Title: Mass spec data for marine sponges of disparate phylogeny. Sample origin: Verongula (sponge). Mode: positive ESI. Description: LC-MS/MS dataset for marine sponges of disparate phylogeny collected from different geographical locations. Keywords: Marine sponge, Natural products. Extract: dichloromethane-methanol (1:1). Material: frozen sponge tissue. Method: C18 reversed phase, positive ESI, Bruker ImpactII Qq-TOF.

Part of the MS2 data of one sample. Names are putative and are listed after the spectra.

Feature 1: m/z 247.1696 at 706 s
79.0544 6 C6H7+ / 81.0703 8 C6H9+ / 91.0547 17 C7H7+ / 93.0701 12 C7H9+ / 95.0860 6 C7H11+ / 105.0699 20 C8H9+ / 107.0856 20 C8H11+ / 111.0442 7 C6H7O2+ / 117.0702 8 C9H9+ / 119.0855 35 C9H11+
121.1012 8 C9H13+ / 125.0959 4 C8H13O+ / 129.0694 6 C10H9+ / 131.0854 49 C10H11+ / 132.0893 6 / 133.1009 4 C10H13+ / 143.0854 12 C11H11+ / 144.0923 5 / 145.0645 5 C10H9O+ / 145.1010 28 C11H13+
156.0931 6 / 157.1007 7 C12H13+ / 158.1088 14 C12H14+• / 159.0799 7 C11H11O+ / 159.1157 11 / 171.1166 26 C13H15+ / 172.1223 7 / 173.0958 11 C12H13O+ / 173.1323 100 C13H17+ / 174.1361 16
187.1484 20 C14H19+ / 197.1317 7 / 215.1427 18 C15H19O+ / 219.1743 12 C15H23O+ / 247.1689 47 C16H23O2+ precursor
Feature 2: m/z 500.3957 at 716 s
95.0855 3 C7H11+ / 100.1125 6 C6H14N+ / 144.1022 8 C7H14NO2+ / 236.1499 20 C10H22NO5+ / 500.3945 100 C28H54NO6+ precursor
Feature 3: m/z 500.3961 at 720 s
100.1124 6 C6H14N+ / 104.1072 3 C5H14NO+ / 144.1022 7 C7H14NO2+ / 236.1496 15 C10H22NO5+ / 500.3951 100 C28H54NO6+ precursor

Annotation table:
1 (247.1696): The ion is C16H23O2+. (p = 1.00)
2 (500.3957): The ion is C28H54NO6+.
3 (500.3961): The ion is C28H54NO6+. (p = 0.90)
